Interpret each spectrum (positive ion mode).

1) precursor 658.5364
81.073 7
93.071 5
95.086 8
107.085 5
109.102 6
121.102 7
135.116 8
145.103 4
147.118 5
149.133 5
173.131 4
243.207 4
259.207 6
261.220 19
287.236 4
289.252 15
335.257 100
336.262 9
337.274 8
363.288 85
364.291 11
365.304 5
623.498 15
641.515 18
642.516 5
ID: Lipid: DG 18:3_20:3 (C41H68O5, [M+NH4]+). RT 1105 s.
Peaks:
- 93.071 C7H9+
- 95.086 C7H11+
- 107.085 C8H11+
- 109.102 C8H13+
- 261.220 C18H29O+
- 287.236 C20H31O+
- 289.252 C20H33O+
- 335.257 C21H35O3+
- 337.274 C21H37O3+
- 363.288 C23H39O3+
- 365.304 C23H41O3+
- 623.498 C41H67O4+ loss of H2O + NH3
- 641.515 C41H69O5+ loss of NH3

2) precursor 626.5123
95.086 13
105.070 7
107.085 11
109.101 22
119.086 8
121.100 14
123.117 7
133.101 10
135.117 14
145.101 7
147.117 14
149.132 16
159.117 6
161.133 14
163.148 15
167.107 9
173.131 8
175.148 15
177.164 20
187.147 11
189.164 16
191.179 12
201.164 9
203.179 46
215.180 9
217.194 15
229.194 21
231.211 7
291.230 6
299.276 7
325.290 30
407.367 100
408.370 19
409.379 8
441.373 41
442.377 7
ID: Likely formula C40H64O4 ([M+NH4]+, ion C40H68NO4+). (p = 0.90). RT 1130 s.
Peaks:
- 95.086 C7H11+
- 105.070 C8H9+
- 107.085 C8H11+
- 109.101 C8H13+
- 119.086 C9H11+
- 123.117 C9H15+
- 149.132 C11H17+
- 163.148 C12H19+
- 167.107 C10H15O2+
- 173.131 C13H17+
- 175.148 C13H19+
- 187.147 C14H19+
- 189.164 C14H21+
- 191.179 C14H23+
- 201.164 C15H21+
- 203.179 C15H23+
- 217.194 C16H25+
- 229.194 C17H25+
- 231.211 C17H27+
- 291.230 C19H31O2+
- 325.290 C24H37+
- 407.367 C30H47+
- 441.373 C30H49O2+ loss of C10H19NO2

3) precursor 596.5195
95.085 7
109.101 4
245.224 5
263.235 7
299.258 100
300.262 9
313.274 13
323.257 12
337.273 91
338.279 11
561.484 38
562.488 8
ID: Fragments are those of a diacylglycerol. Mass fits DG 15:0_18:2, C36H66O5, as [M+NH4]+. RT 1151 s.
Peaks:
- 95.085 C7H11+
- 109.101 C8H13+
- 263.235 C18H31O+
- 299.258 C18H35O3+
- 313.274 C19H37O3+
- 323.257 C20H35O3+
- 337.273 C21H37O3+
- 561.484 C36H65O4+ loss of H2O + NH3

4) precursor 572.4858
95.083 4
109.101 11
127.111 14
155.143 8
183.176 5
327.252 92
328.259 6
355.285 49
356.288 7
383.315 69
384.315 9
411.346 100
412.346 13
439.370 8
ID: [M+NH4]+ of TG 30:0, C33H62O6 (rule-based lipid annotation). RT 1150 s.
Peaks:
- 109.101 C8H13+
- 127.111 C8H15O+
- 155.143 C10H19O+
- 327.252 C19H35O4+
- 355.285 C21H39O4+
- 383.315 C23H43O4+ loss of C10H23NO2
- 411.346 C25H47O4+ loss of C8H19NO2

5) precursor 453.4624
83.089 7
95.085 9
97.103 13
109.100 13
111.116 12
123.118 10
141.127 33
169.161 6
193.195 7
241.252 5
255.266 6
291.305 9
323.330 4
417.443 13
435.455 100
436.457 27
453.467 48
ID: Ion formula C30H61O2+; adduct and structure open. (p = 1.00). RT 1112 s.
Peaks:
- 95.085 C7H11+
- 109.100 C8H13+
- 111.116 C8H15+
- 141.127 C9H17O+
- 193.195 C14H25+
- 241.252 C16H33O+
- 255.266 C17H35O+ loss of C13H26O
- 323.330 C22H43O+ loss of C8H18O
- 417.443 C30H57+ loss of 2 H2O
- 435.455 C30H59O+ loss of H2O
- 453.467 C30H61O2+ precursor

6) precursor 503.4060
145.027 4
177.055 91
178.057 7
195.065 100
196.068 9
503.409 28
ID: Ion formula C32H55O4+; adduct and structure open. (p = 0.96). RT 1130 s.
Peaks:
- 177.055 C10H9O3+
- 195.065 C10H11O4+
- 503.409 C32H55O4+ precursor

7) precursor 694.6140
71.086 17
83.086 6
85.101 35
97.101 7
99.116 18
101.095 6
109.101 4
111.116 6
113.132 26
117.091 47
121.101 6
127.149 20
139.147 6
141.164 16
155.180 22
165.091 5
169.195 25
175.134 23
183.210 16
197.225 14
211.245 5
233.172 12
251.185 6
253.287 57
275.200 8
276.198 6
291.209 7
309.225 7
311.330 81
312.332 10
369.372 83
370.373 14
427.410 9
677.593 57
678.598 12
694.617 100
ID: Ion formula C39H84NO8+; adduct and structure open. (p = 0.97). RT 1152 s.
Peaks:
- 71.086 C5H11+
- 85.101 C6H13+
- 97.101 C7H13+
- 99.116 C7H15+
- 101.095 C6H13O+
- 109.101 C8H13+
- 111.116 C8H15+
- 113.132 C8H17+
- 117.091 C6H13O2+
- 127.149 C9H19+
- 141.164 C10H21+
- 165.091 C10H13O2+
- 169.195 C12H25+
- 175.134 C12H17N+•
- 183.210 C13H27+
- 197.225 C14H29+
- 251.185 C12H27O5+
- 275.200 C18H27O2+
- 309.225 C15H33O6+
- 311.330 C21H43O+
- 369.372 C24H49O2+
- 677.593 C39H81O8+ loss of NH3
- 694.617 C39H84NO8+ precursor

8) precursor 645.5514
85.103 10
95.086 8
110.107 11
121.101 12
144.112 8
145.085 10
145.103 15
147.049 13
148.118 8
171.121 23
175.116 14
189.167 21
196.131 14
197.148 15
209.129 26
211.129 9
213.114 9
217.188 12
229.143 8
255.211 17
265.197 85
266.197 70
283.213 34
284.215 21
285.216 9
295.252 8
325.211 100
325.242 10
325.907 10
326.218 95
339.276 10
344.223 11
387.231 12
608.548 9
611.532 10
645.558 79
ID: Ion formula C40H73N2O4+; adduct and structure open. This ion alone may not settle the call. (p = 0.95). RT 1156 s.
Peaks:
- 95.086 C7H11+
- 209.129 C11H17N2O2+
- 229.143 C12H21O4+
- 255.211 C19H27+
- 266.197 C15H26N2O2+•
- 325.211 C17H29N2O4+
- 326.218 C17H30N2O4+•
- 344.223 C21H30NO3+
- 645.558 C40H73N2O4+ precursor

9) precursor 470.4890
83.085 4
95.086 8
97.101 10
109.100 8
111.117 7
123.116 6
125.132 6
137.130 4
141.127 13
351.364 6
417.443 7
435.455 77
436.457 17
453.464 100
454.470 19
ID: Likely formula C30H60O2 ([M+NH4]+, ion C30H64NO2+). (p = 0.97). RT 1113 s.
Peaks:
- 83.085 C6H11+
- 95.086 C7H11+
- 97.101 C7H13+
- 109.100 C8H13+
- 111.117 C8H15+
- 123.116 C9H15+
- 125.132 C9H17+
- 141.127 C9H17O+
- 417.443 C30H57+ loss of 2 H2O + NH3
- 435.455 C30H59O+ loss of H2O + NH3
- 453.464 C30H61O2+ loss of NH3

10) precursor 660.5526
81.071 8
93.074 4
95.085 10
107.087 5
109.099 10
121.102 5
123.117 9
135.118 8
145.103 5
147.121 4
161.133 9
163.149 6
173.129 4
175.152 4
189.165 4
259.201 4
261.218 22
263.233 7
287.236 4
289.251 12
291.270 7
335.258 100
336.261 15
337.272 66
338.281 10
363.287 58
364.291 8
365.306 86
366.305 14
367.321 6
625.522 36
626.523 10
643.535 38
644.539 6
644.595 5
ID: Level 3: DG 38:5 | C41H70O5 | [M+NH4]+. RT 1146 s.
Peaks:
- 95.085 C7H11+
- 123.117 C9H15+
- 287.236 C20H31O+
- 289.251 C20H33O+
- 335.258 C21H35O3+
- 337.272 C21H37O3+
- 363.287 C23H39O3+
- 365.306 C23H41O3+
- 367.321 C23H43O3+

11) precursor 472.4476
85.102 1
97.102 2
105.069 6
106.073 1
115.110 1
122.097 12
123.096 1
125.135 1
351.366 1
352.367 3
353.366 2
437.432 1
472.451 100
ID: Likely formula C32H57NO ([M+H]+, ion C32H58NO+). (p = 0.94). RT 1125 s.
Peaks:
- 97.102 C7H13+
- 105.069 C8H9+
- 122.097 C8H12N+
- 472.451 C32H58NO+ precursor
Candidates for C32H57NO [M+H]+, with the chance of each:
- N-(2-phenylethyl) tetracosanamide, CCCCCCCCCCCCCCCCCCCCCCCC(=O)NCCc1ccccc1 (50%)
- other (50%)

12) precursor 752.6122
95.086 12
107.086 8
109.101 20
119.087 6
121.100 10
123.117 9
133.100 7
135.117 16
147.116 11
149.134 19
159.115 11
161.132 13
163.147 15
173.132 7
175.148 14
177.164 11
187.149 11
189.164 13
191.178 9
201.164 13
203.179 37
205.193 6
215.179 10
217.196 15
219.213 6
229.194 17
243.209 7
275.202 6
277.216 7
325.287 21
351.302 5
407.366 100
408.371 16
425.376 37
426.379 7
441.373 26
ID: Likely formula C48H78O5 ([M+NH4]+, ion C48H82NO5+). (p = 0.94). RT 1108 s.
Peaks:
- 95.086 C7H11+
- 107.086 C8H11+
- 109.101 C8H13+
- 123.117 C9H15+
- 163.147 C12H19+
- 173.132 C13H17+
- 175.148 C13H19+
- 177.164 C13H21+
- 189.164 C14H21+
- 191.178 C14H23+
- 201.164 C15H21+
- 203.179 C15H23+
- 205.193 C15H25+
- 215.179 C16H23+
- 229.194 C17H25+
- 243.209 C18H27+
- 277.216 C18H29O2+
- 325.287 C24H37+
- 351.302 C26H39+
- 407.366 C30H47+
- 425.376 C30H49O+
- 441.373 C30H49O2+

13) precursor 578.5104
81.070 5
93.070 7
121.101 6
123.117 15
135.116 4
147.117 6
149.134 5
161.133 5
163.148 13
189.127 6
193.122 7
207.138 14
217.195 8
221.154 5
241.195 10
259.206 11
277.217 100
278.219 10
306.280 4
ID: Likely formula C36H64O4 ([M+NH4]+, ion C36H68NO4+). Likely class: Fatty Acyls. (p = 0.97). RT 1152 s.
Peaks:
- 81.070 C6H9+
- 93.070 C7H9+
- 123.117 C9H15+
- 163.148 C12H19+
- 189.127 C13H17O+
- 193.122 C12H17O2+
- 207.138 C13H19O2+
- 217.195 C16H25+
- 221.154 C14H21O2+
- 241.195 C18H25+
- 259.206 C18H27O+
- 277.217 C18H29O2+

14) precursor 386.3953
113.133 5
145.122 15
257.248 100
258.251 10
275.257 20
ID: Likely formula C24H48O2 ([M+NH4]+, ion C24H52NO2+). (p = 0.94). RT 1142 s.
Peaks:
- 113.133 C8H17+
- 145.122 C8H17O2+
- 257.248 C16H33O2+ loss of C8H19N
Candidates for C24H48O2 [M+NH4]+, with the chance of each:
- 6-methylheptyl hexadecanoate, CCCCCCCCCCCCCCCC(=O)OCCCCCC(C)C (10%)
- Ethylhexyl palmitate, CCCCCCCCCCCCCCCC(=O)OCC(CC)CCCC (4%)
- other (86%)

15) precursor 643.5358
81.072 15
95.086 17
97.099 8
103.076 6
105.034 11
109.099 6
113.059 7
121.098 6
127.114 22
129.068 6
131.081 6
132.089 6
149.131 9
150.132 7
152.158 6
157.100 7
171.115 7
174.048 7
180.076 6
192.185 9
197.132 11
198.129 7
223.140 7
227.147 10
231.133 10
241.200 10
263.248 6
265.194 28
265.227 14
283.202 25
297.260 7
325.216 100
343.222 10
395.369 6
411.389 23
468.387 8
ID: Ion formula C40H71N2O4+; adduct and structure open. This ion alone may not settle the call. (p = 0.92). RT 1119 s.
Peaks:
- 95.086 C7H11+
- 105.034 C7H5O+
- 113.059 C6H9O2+
- 131.081 C5H11N2O2+
- 149.131 C11H17+
- 197.132 C15H17+
- 231.133 C10H19N2O4+
- 263.248 C17H31N2+
- 265.194 C20H25+
- 265.227 C16H29N2O+
- 283.202 C15H27N2O3+
- 325.216 C22H29O2+
- 395.369 C29H47+

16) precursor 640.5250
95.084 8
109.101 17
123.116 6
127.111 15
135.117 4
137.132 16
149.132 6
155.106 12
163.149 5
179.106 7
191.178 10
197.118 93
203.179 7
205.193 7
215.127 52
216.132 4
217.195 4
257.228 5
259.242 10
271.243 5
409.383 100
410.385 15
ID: Likely formula C41H66O4 ([M+NH4]+, ion C41H70NO4+). (p = 0.96). RT 1089 s.
Peaks:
- 109.101 C8H13+
- 123.116 C9H15+
- 127.111 C8H15O+
- 137.132 C10H17+
- 149.132 C11H17+
- 155.106 C9H15O2+
- 179.106 C11H15O2+
- 191.178 C14H23+
- 197.118 C11H17O3+
- 203.179 C15H23+
- 205.193 C15H25+
- 215.127 C11H19O4+
- 217.195 C16H25+
- 259.242 C19H31+
- 271.243 C20H31+
- 409.383 C30H49+

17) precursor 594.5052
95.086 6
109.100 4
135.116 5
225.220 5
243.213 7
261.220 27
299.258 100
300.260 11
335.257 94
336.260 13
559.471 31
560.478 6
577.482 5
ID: diacylglycerol; DG 15:0_18:3; C36H64O5; [M+NH4]+. RT 1106 s.
Peaks:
- 95.086 C7H11+
- 225.220 C15H29O+
- 261.220 C18H29O+
- 299.258 C18H35O3+
- 335.257 C21H35O3+
- 559.471 C36H63O4+ loss of H2O + NH3
- 577.482 C36H65O5+ loss of NH3

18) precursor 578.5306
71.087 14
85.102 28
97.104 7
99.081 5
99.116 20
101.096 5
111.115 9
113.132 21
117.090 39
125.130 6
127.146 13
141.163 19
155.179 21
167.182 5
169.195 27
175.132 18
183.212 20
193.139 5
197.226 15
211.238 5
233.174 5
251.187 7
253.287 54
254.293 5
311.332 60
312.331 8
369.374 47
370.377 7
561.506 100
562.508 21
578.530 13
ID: Likely formula C33H68O6 ([M+NH4]+, ion C33H72NO6+). (p = 0.92). RT 1092 s.
Peaks:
- 99.081 C6H11O+
- 101.096 C6H13O+
- 113.132 C8H17+
- 117.090 C6H13O2+
- 141.163 C10H21+
- 155.179 C11H23+
- 169.195 C12H25+
- 175.132 C9H19O3+
- 197.226 C14H29+
- 233.174 C12H25O4+
- 253.287 C18H37+
- 311.332 C21H43O+
- 561.506 C33H69O6+ loss of NH3
- 578.530 C33H72NO6+ precursor
Candidates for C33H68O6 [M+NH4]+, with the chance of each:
- CCCCCCCCCCCCCCCCCCOCC(C)OCC(C)OCC(C)OCC(C)OCC(C)O (10%)
- other (90%)

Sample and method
Source given for the study: eudicotyledons
MS platform: Maxis II q-TOF
Preparation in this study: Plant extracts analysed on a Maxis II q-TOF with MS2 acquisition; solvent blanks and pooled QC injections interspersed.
Study: Various plant parts
